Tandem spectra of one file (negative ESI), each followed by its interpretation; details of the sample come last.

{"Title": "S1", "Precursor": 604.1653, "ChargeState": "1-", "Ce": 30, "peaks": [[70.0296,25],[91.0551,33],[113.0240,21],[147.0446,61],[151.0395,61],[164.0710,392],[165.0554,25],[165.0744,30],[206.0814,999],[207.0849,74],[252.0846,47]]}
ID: Unassigned. Retention time: 2.7 min.

{"Title": "S2", "Precursor": 212.0920, "ChargeState": "1-", "Ce": 30, "peaks": [[59.0136,75,"C2H3O2- (loss of C8H11NO2)"],[82.0296,220,"C4H4NO- (loss of C6H10O3)"],[98.0244,763,"C4H4NO2- (loss of C6H10O2)"],[111.0322,231,"C5H5NO2-•"],[112.0764,64,"C6H10NO- (loss of C4H4O3)"],[140.0712,568,"C7H10NO2- (loss of C3H4O2)"],[141.0745,26],[150.0921,36],[168.1024,999,"C9H14NO2- (loss of CO2)"],[169.0865,39],[169.1057,64],[186.1131,27],[212.0921,538,"C10H14NO4- precursor"]]}
ID: Ion formula C10H14NO4-; adduct and structure open. Class: Carboxylic acids and derivatives. Estimated probability 1.00. Retention time: 2.7 min.

{"Title": "S3", "Precursor": 609.2740, "ChargeState": "1-", "Ce": 30, "peaks": [[88.9878,107,"C2HO4-"],[89.0241,999,"C3H5O3-"],[255.1227,44,"C13H19O5-"],[519.2426,225,"C24H39O12- (loss of C3H6O3)"],[520.2462,36]]}
ID: Ion formula C27H45O15-; adduct and structure open. Estimated probability 0.95. Retention time: 2.7 min.

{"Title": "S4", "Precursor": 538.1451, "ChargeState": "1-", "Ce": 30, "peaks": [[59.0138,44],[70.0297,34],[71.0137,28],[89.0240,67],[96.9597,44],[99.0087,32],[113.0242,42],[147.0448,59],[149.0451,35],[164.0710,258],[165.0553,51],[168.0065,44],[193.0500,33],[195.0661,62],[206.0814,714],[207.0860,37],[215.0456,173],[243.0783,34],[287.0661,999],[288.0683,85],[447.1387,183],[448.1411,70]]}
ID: Unknown. Retention time: 2.7 min.

{"Title": "S5", "Precursor": 555.2195, "ChargeState": "1-", "Ce": 30, "peaks": [[59.0137,32,"C2H3O2-"],[71.0138,41,"C3H3O2-"],[89.0242,92,"C3H5O3-"],[101.0244,35,"C4H5O3-"],[113.0242,31,"C5H5O3-"],[125.0243,28,"C6H5O3-"],[130.0871,15],[131.0352,18],[149.0453,34,"C5H9O5-"],[152.0117,22],[161.0453,36,"C6H9O5-"],[191.0553,23],[202.1078,129],[207.1390,54,"C13H19O2-"],[233.0672,26],[293.0867,31,"C11H17O9-"],[387.2014,29,"C19H31O8- (loss of C5H9ClO4)"],[417.1012,16],[519.1418,24],[519.2429,700,"C24H39O12- (loss of HCl)"],[520.2463,100],[555.2206,999,"C24H40ClO12- precursor"]]}
ID: Likely formula C24H40O12 ([M+Cl]-, ion C24H40ClO12-). Another ion of the same compound would help confirm this. Estimated probability 0.93. Retention time: 2.7 min.

{"Title": "S6", "Precursor": 331.1498, "ChargeState": "1-", "Ce": 30, "peaks": [[59.0136,126,"C2H3O2-"],[84.0452,46,"C4H6NO-"],[89.0241,102,"C3H5O3-"],[96.9599,50],[100.9332,48],[102.0557,235,"C4H8NO2-"],[105.0190,49,"C3H5O4-"],[116.9283,38],[128.0349,901,"C5H6NO3-"],[130.0869,112,"C6H12NO2-"],[140.0711,38,"C7H10NO2- (loss of C7H13NO5)"],[146.0454,344,"C5H8NO4- (loss of C9H15NO3)"],[166.0867,120,"C9H12NO2- (loss of C5H11NO5)"],[171.1499,145,"C9H19N2O- (loss of C5H4O6)"],[183.1129,38,"C9H15N2O2- (loss of C5H8O5)"],[184.0973,166,"C9H14NO3- (loss of C5H9NO4)"],[202.1078,541,"C9H16NO4- (loss of C5H7NO3)"],[241.1186,61,"C11H17N2O4- (loss of C3H6O3)"],[269.1157,59],[283.0964,62],[287.1601,239,"C13H23N2O5- (loss of CO2)"],[331.1487,999,"C14H23N2O7- precursor"]]}
ID: Ion formula C14H23N2O7-; adduct and structure open. Estimated probability 1.00. Retention time: 2.7 min.

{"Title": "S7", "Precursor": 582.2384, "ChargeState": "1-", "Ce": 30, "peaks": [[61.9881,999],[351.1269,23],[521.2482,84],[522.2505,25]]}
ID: Unknown. Retention time: 2.7 min.

{"Title": "S8", "Precursor": 711.3059, "ChargeState": "1-", "Ce": 30, "peaks": [[89.0241,98,"C3H5O3-"],[99.0082,31],[101.0240,53,"C4H5O3-"],[113.0240,28],[125.0238,34],[131.0348,21],[149.0450,50,"C5H9O5-"],[161.0449,36],[179.0552,35],[191.0550,30],[192.0659,105,"C10H10NO3-"],[206.0821,21],[207.1385,51],[233.0667,33],[293.0867,26],[317.1145,22],[335.1235,55],[387.2014,21],[519.2429,244],[520.2462,39],[651.2842,999,"C29H38F3N8O6- (loss of C2H4O2)"],[652.2874,195]]}
ID: Level 4: C31H42F3N8O8-. Retention time: 2.7 min.

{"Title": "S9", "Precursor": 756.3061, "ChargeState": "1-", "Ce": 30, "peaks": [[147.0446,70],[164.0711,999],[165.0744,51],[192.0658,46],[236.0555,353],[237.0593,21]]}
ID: Unknown. Retention time: 2.7 min.

{"Title": "S10", "Precursor": 435.1281, "ChargeState": "1-", "Ce": 30, "peaks": [[123.0445,26,"C7H7O2-"],[151.0396,76,"C8H7O3-"],[163.0393,72,"C9H7O3-"],[181.0499,42,"C9H9O4-"],[190.0265,152,"C10H6O4-•"],[191.0341,156,"C10H7O4-"],[209.0447,173,"C10H9O5-"],[211.1068,25],[220.0368,92],[221.0445,113,"C11H9O5-"],[239.0550,79,"C11H11O6- (loss of C10H12O4)"],[243.1015,29,"C15H15O3- (loss of C6H8O7)"],[255.0883,35],[297.0757,169,"C17H13O5- (loss of C4H10O5)"],[315.0862,999,"C17H15O6- (loss of C4H8O4)"],[316.0899,121],[327.0865,96,"C18H15O6- (loss of C3H8O4)"],[345.0965,442,"C18H17O7- (loss of C3H6O3)"],[346.0995,61],[357.0895,30],[417.1174,41,"C21H21O9- (loss of H2O)"],[435.1291,114,"C21H23O10- precursor"]]}
ID: C21H24O10, seen as [M-H]-. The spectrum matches Coatlin A, O=C(c1ccc(O)c(C2OC(CO)C(O)C(O)C2O)c1O)C(O)Cc1ccc(O)cc1 (MSI level 2). Could also be O=C(Cc1ccc(O)cc1)C(O)c1ccc(O)c(C2OC(CO)C(O)C(O)C2O)c1O. Class: Phenylpropanoids and polyketides / Linear 1,3-diarylpropanoids. Retention time: 2.7 min.

{"Title": "S11", "Precursor": 651.3211, "ChargeState": "1-", "Ce": 30, "peaks": [[85.0656,66,"C5H9O-"],[89.0241,28],[131.0709,999,"C6H11O3-"],[132.0742,34],[519.2429,87,"C24H39O12- (loss of C6H12O3)"]]}
ID: Best ion formula, uncertain: C30H51O15-. Estimated probability 0.64. Retention time: 2.7 min.

{"Title": "S12", "Precursor": 519.2426, "ChargeState": "1-", "Ce": 30, "peaks": [[59.0136,284,"C2H3O2-"],[71.0136,383,"C3H3O2-"],[73.0292,122,"C3H5O2-"],[85.0292,81,"C4H5O2-"],[89.0241,673,"C3H5O3-"],[99.0084,125,"C4H3O3-"],[101.0240,352,"C4H5O3-"],[113.0240,190,"C5H5O3-"],[119.0345,81,"C4H7O4-"],[123.0811,153,"C8H11O-"],[125.0239,131,"C6H5O3-"],[131.0345,89,"C5H7O4-"],[149.0450,146,"C5H9O5-"],[161.0449,194,"C6H9O5-"],[163.1122,159,"C11H15O-"],[189.1277,290,"C13H17O-"],[191.0552,82,"C7H11O6-"],[207.1382,458,"C13H19O2-"],[233.0658,182,"C9H13O7-"],[293.0864,90,"C11H17O9-"],[387.2009,99,"C19H31O8- (loss of C5H8O4)"],[519.2429,999,"C24H39O12- precursor"]]}
ID: Ion formula C24H39O12-; adduct and structure open. Estimated probability 1.00. Retention time: 2.7 min.

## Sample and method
Organism: Medicago sativa (alfalfa silage)
Mass spectrometer: Thermo Orbitrap Exploris 120
Preparation in this study: Freeze-dried silage extracted with methanol:acetonitrile:water (2:2:1) with internal standards, sonicated. Kinetex C18 UPLC, Orbitrap Exploris 120, positive and negative ESI, data-dependent MS/MS.
Method: negative mode
Material: alfalfa silage
Treatment: Lactiplantibacillus plantarum BX62 inoculation
This injection: sample source: BX62 Silage; chromatography: Reversed phase; Phenomenex Kinetex HILIC (50 x 2.1 mm, 2.6 μm)
Title: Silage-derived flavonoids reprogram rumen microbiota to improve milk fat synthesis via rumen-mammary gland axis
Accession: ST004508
